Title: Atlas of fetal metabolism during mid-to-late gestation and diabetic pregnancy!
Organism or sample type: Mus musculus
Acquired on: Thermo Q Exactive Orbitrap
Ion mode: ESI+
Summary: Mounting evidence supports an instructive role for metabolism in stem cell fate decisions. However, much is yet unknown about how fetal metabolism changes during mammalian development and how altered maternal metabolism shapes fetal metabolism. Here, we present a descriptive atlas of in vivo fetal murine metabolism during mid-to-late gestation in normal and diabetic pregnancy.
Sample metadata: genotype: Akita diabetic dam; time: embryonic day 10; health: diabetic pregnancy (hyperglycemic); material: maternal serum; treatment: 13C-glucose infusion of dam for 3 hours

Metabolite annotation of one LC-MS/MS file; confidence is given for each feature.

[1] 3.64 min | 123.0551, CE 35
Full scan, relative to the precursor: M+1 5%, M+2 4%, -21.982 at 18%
High [above 30% of base peak]: 123.055 [C6H7N2O+ precursor] | Low [below 10%]: 80.050 [C5H6N+]	96.044 [C5H6NO+]	108.936
Call: Likely formula C6H6N2O ([M+H]+, ion C6H7N2O+). Class: Pyridines and derivatives. (p = 0.95).
Structure candidates for C6H6N2O [M+H]+, most likely first: Nicotinamide, NC(=O)c1cccnc1 0.49; Isonicotinamide, NC(=O)c1ccncc1 0.09; 4,5-dihydro-1H-pyrrolo[3,4-b]pyrrol-6-one, O=C1NCc2cc[nH]c21 0.03; none of these 0.39

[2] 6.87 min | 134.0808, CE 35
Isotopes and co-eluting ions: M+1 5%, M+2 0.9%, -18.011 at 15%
High [above 30% of base peak]: 88.076 [C4H10NO+] | Mid [10-30%]: 58.066 [C3H8N+]	134.081 [C5H12NO3+ precursor] | Low [below 10%]: 70.066 [C4H8N+]	116.071 [C5H10NO2+]
Call: Likely formula C5H11NO3 ([M+H]+, ion C5H12NO3+). Class: Carboxylic acids and derivatives. (p = 0.99).
Structure candidates for C5H11NO3 [M+H]+, most likely first: 2-amino-4-hydroxypentanoic acid, CC(O)CC(N)C(=O)O 0.14; CCC(O)C(N)C(=O)O 0.04; 2-Amino-4-hydroxy-3-methylbutanoic acid, CC(CO)C(N)C(=O)O 0.04; NC(CCCO)C(=O)O 0.04; none of these 0.74

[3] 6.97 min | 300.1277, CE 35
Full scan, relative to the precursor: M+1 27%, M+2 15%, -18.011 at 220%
High [above 30% of base peak]: 74.061 [C3H8NO+]	102.055 [C4H8NO2+]	120.065 [C4H10NO3+] | Low [below 10%]: 132.065 [C5H10NO3+]
Call: Composition C10H22NO9+; not identified further. This ion alone may not settle the call. (p = 0.92)

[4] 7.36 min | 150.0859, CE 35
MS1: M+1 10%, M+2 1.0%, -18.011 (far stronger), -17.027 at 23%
High [above 30% of base peak]: 86.051	133.060 [C4H9N2O3+] | Low [below 10%]: 87.055	103.078	150.086 [C4H12N3O3+ precursor]
Call: Composition C4H12N3O3+; not identified further. This ion alone may not settle the call. (p = 0.96)

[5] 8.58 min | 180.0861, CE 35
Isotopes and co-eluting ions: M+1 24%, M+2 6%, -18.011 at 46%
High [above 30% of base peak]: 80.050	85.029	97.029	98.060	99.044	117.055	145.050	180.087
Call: Unknown.

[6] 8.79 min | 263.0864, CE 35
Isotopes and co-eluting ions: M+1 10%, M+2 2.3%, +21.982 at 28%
High [above 30% of base peak]: 130.050 [C5H8NO3+] | Low [below 10%]: 102.055 [C4H8NO2+]
Call: Likely formula C9H14N2O7 ([M+H]+, ion C9H15N2O7+). Class: Carboxylic acids and derivatives. (p = 0.98).
Structure candidates for C9H14N2O7 [M+H]+, most likely first: O=CN(CCN(CC(=O)O)CC(=O)O)CC(=O)O (in silico) 0.21; none of these 0.79

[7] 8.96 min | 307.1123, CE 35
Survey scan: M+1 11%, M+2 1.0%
High [above 30% of base peak]: 132.065 [C5H10NO3+]	146.081 [C6H12NO3+]	160.060 [C6H10NO4+]	174.076 [C7H12NO4+] | Mid [10-30%]: 102.055 [C4H8NO2+]	114.055 [C5H8NO2+] | Low [below 10%]: 86.061 [C4H8NO+]	88.040 [C3H6NO2+]	100.076 [C5H10NO+]	128.070 [C6H10NO2+]
Call: Likely formula C11H18N2O8 ([M+H]+, ion C11H19N2O8+). Class: Carboxylic acids and derivatives. (p = 1.00).
Structure candidates for C11H18N2O8 [M+H]+, most likely first: CC(C(=O)O)N(CCN(CC(=O)O)CC(=O)O)CC(=O)O 0.14; COC(=O)CN(CCN(CC(=O)O)CC(=O)O)CC(=O)O (in silico) 0.04; CC(CN(CC(=O)O)CC(=O)O)N(CC(=O)O)CC(=O)O 0.03; none of these 0.79

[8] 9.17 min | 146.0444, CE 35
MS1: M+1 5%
High [above 30% of base peak]: 88.040 [C3H6NO2+] | Mid [10-30%]: 60.045 [C2H6NO+] | Low [below 10%]: 118.050 [C4H8NO3+]	146.045 [C5H8NO4+ precursor]
Call: Composition C5H8NO4+; not identified further. (p = 0.95).
Structure candidates for C5H7NO4 [M+H]+, most likely first: 2-(2,3-dioxopropylamino)acetic acid, O=CC(=O)CNCC(=O)O 0.14; 1,3,6-dioxazocane-4,8-dione, O=C1CNCC(=O)OCO1 0.05; none of these 0.81
